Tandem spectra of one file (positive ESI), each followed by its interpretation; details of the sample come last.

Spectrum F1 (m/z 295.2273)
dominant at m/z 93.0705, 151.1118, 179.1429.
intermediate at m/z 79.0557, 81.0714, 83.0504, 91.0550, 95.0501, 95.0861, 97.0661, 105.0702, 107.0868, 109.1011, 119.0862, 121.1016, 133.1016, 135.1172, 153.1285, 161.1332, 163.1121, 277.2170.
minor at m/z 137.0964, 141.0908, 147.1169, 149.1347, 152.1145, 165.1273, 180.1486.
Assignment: Ion C18H31O3+, likely [M+H]+ of C18H30O3; structure open. Observed at 434 s.
Assigned peaks: 277.2170: C18H29O2+ (H2O lost); 179.1429: C12H19O+; 165.1273: C11H17O+; 163.1121: C11H15O+; 161.1332: C12H17+; 153.1285: C10H17O+; 151.1118: C10H15O+; 147.1169: C11H15+; 141.0908: C8H13O2+; 137.0964: C9H13O+; 135.1172: C10H15+; 133.1016: C10H13+; 121.1016: C9H13+; 119.0862: C9H11+; 109.1011: C8H13+; 105.0702: C8H9+; 95.0861: C7H11+; 95.0501: C6H7O+; 93.0705: C7H9+; 91.0550: C7H7+

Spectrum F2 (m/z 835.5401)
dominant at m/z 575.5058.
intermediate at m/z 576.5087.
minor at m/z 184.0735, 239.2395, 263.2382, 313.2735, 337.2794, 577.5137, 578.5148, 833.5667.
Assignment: Ion C43H80O13P+, likely [M+H]+ of C43H79O13P; structure open. Likely class: Glycerophospholipids. Observed at 605 s.
Assigned peaks: 575.5058: C37H67O4+; 313.2735: C19H37O3+; 263.2382: C18H31O+

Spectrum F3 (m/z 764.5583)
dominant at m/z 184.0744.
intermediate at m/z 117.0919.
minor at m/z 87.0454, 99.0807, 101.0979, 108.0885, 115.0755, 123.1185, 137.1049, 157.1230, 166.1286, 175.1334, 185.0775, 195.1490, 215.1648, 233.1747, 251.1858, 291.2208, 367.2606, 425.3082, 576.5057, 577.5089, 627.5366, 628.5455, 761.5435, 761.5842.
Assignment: ether phosphatidylcholine; PC O-36:6; C44H78NO7P; [M+H]+. Observed at 604 s.
Assigned peaks: 627.5366: C41H71O4+; 233.1747: C12H25O4+; 184.0744: C5H15NO4P+; 175.1334: C9H19O3+; 157.1230: C9H17O2+; 117.0919: C6H13O2+; 115.0755: C6H11O2+; 99.0807: C6H11O+

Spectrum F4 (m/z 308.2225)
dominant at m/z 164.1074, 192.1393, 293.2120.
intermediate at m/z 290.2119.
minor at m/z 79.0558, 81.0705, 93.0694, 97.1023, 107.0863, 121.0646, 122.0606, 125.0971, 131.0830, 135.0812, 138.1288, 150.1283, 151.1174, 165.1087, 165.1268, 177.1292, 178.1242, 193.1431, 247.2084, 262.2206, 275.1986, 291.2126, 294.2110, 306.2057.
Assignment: Ion formula C18H30NO3+; adduct and structure open. Observed at 411 s.
Assigned peaks: 290.2119: C18H28NO2+ (H2O lost); 192.1393: C12H18NO+; 165.1268: C11H17O+; 164.1074: C10H14NO+; 138.1288: C9H16N+; 135.0812: C9H11O+; 125.0971: C8H13O+; 122.0606: C7H8NO+; 121.0646: C8H9O+; 107.0863: C8H11+; 97.1023: C7H13+; 93.0694: C7H9+; 81.0705: C6H9+

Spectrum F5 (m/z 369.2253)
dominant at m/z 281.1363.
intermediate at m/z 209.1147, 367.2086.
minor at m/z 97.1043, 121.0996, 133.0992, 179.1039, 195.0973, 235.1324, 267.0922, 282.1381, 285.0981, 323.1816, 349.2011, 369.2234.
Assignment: Ion formula C18H34NaO6+; adduct and structure open. Observed at 326 s.
Assigned peaks: 369.2234: C18H34NaO6+ (precursor); 281.1363: C13H22NaO5+ (C5H12O lost); 209.1147: C10H18NaO3+; 179.1039: C9H16NaO2+

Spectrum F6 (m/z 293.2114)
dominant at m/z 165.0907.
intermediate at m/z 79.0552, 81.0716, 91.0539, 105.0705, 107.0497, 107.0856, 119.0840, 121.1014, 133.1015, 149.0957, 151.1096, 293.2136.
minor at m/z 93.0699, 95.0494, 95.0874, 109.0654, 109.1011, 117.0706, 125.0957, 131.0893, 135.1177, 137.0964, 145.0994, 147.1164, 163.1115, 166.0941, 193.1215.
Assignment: Ion formula C18H29O3+; adduct and structure open. Observed at 417 s.
Assigned peaks: 293.2136: C18H29O3+ (precursor); 165.0907: C10H13O2+; 163.1115: C11H15O+; 149.0957: C10H13O+; 147.1164: C11H15+; 137.0964: C9H13O+; 135.1177: C10H15+; 133.1015: C10H13+; 125.0957: C8H13O+; 121.1014: C9H13+; 117.0706: C9H9+; 109.1011: C8H13+; 109.0654: C7H9O+; 107.0856: C8H11+; 107.0497: C7H7O+; 105.0705: C8H9+; 95.0494: C6H7O+; 93.0699: C7H9+; 91.0539: C7H7+; 79.0552: C6H7+

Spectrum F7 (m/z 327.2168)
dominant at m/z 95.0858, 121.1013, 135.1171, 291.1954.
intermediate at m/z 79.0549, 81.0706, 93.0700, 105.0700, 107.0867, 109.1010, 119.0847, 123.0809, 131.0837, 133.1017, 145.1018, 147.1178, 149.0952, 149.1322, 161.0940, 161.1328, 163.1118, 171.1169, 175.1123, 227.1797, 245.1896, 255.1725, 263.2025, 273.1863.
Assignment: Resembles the [M+H-H2O]+ spectrum of FA 18:2;O3 (m/z 311.2217); the precursor differs by +O. Ion formula C18H31O5+. Treat the relationship as a lead only. Observed at 351 s.
Assigned peaks: 291.1954: C18H27O3+ (2 H2O lost); 273.1863: C18H25O2+ (3 H2O lost); 245.1896: C17H25O+ (CH6O4 lost); 175.1123: C12H15O+; 171.1169: C13H15+; 163.1118: C11H15O+; 161.1328: C12H17+; 149.1322: C11H17+; 147.1178: C11H15+; 145.1018: C11H13+; 135.1171: C10H15+; 133.1017: C10H13+; 123.0809: C8H11O+; 121.1013: C9H13+; 119.0847: C9H11+; 109.1010: C8H13+; 107.0867: C8H11+; 105.0700: C8H9+; 95.0858: C7H11+; 93.0700: C7H9+; 81.0706: C6H9+; 79.0549: C6H7+

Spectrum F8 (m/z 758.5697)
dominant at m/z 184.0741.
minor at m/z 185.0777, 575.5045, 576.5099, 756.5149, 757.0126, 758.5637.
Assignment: PC 34:2, C42H80NO8P, [M+H]+; phosphatidylcholine by its class-specific fragments. Observed at 598 s.
Assigned peaks: 758.5637: C42H81NO8P+ (precursor); 575.5045: C37H67O4+; 184.0741: C5H15NO4P+

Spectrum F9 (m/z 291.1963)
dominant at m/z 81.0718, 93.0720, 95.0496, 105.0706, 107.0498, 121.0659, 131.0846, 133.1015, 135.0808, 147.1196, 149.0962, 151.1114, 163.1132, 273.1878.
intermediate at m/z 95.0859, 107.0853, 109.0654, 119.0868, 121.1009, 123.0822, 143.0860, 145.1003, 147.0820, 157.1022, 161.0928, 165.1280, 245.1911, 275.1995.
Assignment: Ion formula C18H27O3+; adduct and structure open. Observed at 327 s.
Assigned peaks: 245.1911: C17H25O+ (CH2O2 lost); 165.1280: C11H17O+; 157.1022: C12H13+; 151.1114: C10H15O+; 149.0962: C10H13O+; 143.0860: C11H11+; 135.0808: C9H11O+; 133.1015: C10H13+; 121.1009: C9H13+; 121.0659: C8H9O+; 109.0654: C7H9O+; 107.0853: C8H11+; 107.0498: C7H7O+; 105.0706: C8H9+; 95.0859: C7H11+; 95.0496: C6H7O+

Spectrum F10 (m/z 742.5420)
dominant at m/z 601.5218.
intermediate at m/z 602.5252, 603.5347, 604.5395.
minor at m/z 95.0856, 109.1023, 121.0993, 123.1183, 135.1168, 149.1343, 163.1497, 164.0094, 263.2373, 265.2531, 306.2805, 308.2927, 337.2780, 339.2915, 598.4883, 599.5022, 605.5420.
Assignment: Lipid: PE 36:3 (C41H76NO8P, [M+H]+). Sum composition; the individual chains are not resolved. Observed at 577 s.
Assigned peaks: 603.5347: C39H71O4+; 601.5218: C39H69O4+; 306.2805: C20H36NO+; 265.2531: C18H33O+; 263.2373: C18H31O+; 95.0856: C7H11+

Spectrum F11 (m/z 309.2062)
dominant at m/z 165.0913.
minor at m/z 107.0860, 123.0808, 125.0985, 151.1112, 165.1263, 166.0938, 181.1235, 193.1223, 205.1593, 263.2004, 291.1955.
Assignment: Ion formula C18H29O4+; adduct and structure open. Observed at 418 s.
Assigned peaks: 263.2004: C17H27O2+ (CH2O2 lost); 193.1223: C12H17O2+; 165.0913: C10H13O2+; 151.1112: C10H15O+; 107.0860: C8H11+

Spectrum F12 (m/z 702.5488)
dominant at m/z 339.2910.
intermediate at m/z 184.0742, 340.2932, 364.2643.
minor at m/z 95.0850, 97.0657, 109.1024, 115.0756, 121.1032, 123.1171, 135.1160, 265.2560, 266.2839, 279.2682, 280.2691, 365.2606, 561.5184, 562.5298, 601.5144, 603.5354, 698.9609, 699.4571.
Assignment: Ion formula C39H77NO7P+; adduct and structure open. Observed at 594 s.
Assigned peaks: 364.2643: C25H34NO+; 339.2910: C21H39O3+; 279.2682: C19H35O+; 266.2839: C18H36N+; 184.0742: C5H15NO4P+; 135.1160: C10H15+; 115.0756: C6H11O2+; 95.0850: C7H11+

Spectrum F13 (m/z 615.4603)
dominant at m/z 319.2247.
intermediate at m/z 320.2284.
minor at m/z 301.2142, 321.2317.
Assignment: Ion formula C36H64NaO6+; adduct and structure open. Observed at 425 s.
Assigned peaks: 319.2247: C18H32NaO3+; 301.2142: C18H30NaO2+

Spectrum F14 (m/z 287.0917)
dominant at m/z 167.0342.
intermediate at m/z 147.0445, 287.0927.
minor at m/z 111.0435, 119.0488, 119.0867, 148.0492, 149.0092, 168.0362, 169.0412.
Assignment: Putatively Sakuranetin (C16H14O5, [M+H]+): COc1cc(O)c2c(c1)OC(c1ccc(O)cc1)CC2=O. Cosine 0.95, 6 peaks. Observed at 343 s.
Assigned peaks: 287.0927: C16H15O5+ (precursor); 167.0342: C8H7O4+; 147.0445: C9H7O2+; 119.0488: C8H7O+; 111.0435: C6H7O2+

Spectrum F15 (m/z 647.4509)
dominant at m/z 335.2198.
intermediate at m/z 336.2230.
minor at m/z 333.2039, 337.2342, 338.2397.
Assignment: Ion formula C36H64NaO8+; adduct and structure open. Observed at 385 s.
Assigned peaks: 337.2342: C18H34NaO4+; 335.2198: C18H32NaO4+; 333.2039: C18H30NaO4+

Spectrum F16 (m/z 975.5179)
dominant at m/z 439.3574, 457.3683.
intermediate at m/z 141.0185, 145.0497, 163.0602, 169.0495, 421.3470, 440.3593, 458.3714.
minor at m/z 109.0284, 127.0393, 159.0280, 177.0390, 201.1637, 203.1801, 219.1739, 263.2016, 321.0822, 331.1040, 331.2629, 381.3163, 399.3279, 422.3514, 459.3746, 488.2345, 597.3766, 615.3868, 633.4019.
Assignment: Ion C48H79O20+, likely [M+H]+ of C48H78O20; structure open. Observed at 323 s.
Assigned peaks: 633.4019: C36H57O9+; 615.3868: C36H55O8+; 597.3766: C36H53O7+; 457.3683: C30H49O3+; 439.3574: C30H47O2+; 421.3470: C30H45O+; 399.3279: C27H43O2+; 381.3163: C27H41O+; 331.2629: C22H35O2+; 331.1040: C14H19O9+; 321.0822: C12H17O10+; 263.2016: C17H27O2+; 219.1739: C15H23O+; 203.1801: C15H23+; 201.1637: C15H21+; 177.0390: C6H9O6+; 169.0495: C8H9O4+; 163.0602: C6H11O5+; 145.0497: C6H9O4+; 141.0185: C6H5O4+; 127.0393: C6H7O3+; 109.0284: C6H5O2+

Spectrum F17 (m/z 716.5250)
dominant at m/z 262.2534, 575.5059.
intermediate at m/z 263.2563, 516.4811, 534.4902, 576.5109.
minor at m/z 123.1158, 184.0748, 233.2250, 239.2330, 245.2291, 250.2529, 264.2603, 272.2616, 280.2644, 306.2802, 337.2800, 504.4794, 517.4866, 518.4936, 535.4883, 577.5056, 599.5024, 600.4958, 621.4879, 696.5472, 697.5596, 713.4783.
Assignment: Ion formula C39H75NO8P+; adduct and structure open. Observed at 596 s.
Assigned peaks: 621.4879: C34H70O7P+ (C5H5NO lost); 575.5059: C37H67O4+; 534.4902: C34H64NO3+; 518.4936: C34H64NO2+; 504.4794: C33H62NO2+; 306.2802: C20H36NO+; 280.2644: C18H34NO+; 262.2534: C18H32N+; 250.2529: C17H32N+

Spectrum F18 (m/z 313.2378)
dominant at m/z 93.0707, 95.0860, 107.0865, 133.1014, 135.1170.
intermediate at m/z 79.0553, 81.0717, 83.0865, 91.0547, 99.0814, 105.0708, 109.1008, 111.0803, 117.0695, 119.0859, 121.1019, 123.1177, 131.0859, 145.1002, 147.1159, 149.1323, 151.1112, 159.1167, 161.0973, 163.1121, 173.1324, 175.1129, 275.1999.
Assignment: Ion formula C18H33O4+; adduct and structure open. Observed at 362 s.
Assigned peaks: 163.1121: C11H15O+; 161.0973: C11H13O+; 159.1167: C12H15+; 151.1112: C10H15O+; 149.1323: C11H17+; 135.1170: C10H15+; 133.1014: C10H13+; 131.0859: C10H11+; 123.1177: C9H15+; 121.1019: C9H13+; 119.0859: C9H11+; 117.0695: C9H9+; 111.0803: C7H11O+; 109.1008: C8H13+; 107.0865: C8H11+; 105.0708: C8H9+; 99.0814: C6H11O+; 95.0860: C7H11+; 93.0707: C7H9+; 91.0547: C7H7+; 83.0865: C6H11+; 79.0553: C6H7+

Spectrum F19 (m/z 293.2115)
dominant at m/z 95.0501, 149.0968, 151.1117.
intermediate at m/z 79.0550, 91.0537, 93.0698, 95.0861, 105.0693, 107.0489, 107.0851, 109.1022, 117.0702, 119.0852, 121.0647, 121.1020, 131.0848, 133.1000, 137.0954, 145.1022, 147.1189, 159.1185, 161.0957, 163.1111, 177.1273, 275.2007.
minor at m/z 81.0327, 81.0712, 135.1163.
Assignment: Ion formula C18H29O3+; adduct and structure open. Observed at 357 s.
Assigned peaks: 275.2007: C18H27O2+ (H2O lost); 177.1273: C12H17O+; 163.1111: C11H15O+; 161.0957: C11H13O+; 151.1117: C10H15O+; 149.0968: C10H13O+; 145.1022: C11H13+; 137.0954: C9H13O+; 135.1163: C10H15+; 131.0848: C10H11+; 121.1020: C9H13+; 121.0647: C8H9O+; 119.0852: C9H11+; 117.0702: C9H9+; 109.1022: C8H13+; 107.0851: C8H11+; 107.0489: C7H7O+; 105.0693: C8H9+; 95.0861: C7H11+; 95.0501: C6H7O+; 93.0698: C7H9+; 91.0537: C7H7+; 81.0327: C5H5O+; 79.0550: C6H7+

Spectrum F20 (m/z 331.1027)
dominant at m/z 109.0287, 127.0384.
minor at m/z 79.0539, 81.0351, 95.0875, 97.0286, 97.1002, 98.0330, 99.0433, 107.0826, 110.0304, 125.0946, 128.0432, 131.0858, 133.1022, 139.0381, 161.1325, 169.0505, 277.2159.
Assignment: Ion formula C14H19O9+; adduct and structure open. Observed at 324 s.
Assigned peaks: 169.0505: C8H9O4+; 133.1022: C10H13+; 127.0384: C6H7O3+; 109.0287: C6H5O2+; 97.0286: C5H5O2+
Possible structures for C14H20O10 [M+H-H2O]+ (probability): CC(=O)OCC1OC(O)C(OC(C)=O)C(OC(C)=O)C1OC(C)=O (18%); none of these (82%)

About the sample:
Source given for the study: food metagenome
Mass spectrometer: maXis
Preparation in this study: Ethanol extraction of food samples; C18 reversed-phase UHPLC, Bruker maXis Impact QTOF, positive-mode data-dependent LC-MS/MS.
This injection: method: C18 RP-UHPLC, positive mode LC-MS/MS, Bruker maXis Impact; extract: ethanol
Data set: GFOP - Food - Plate22 grain complex
Tags: Global FoodOmics, GFOP, grain, complex, metabolome, microbiome
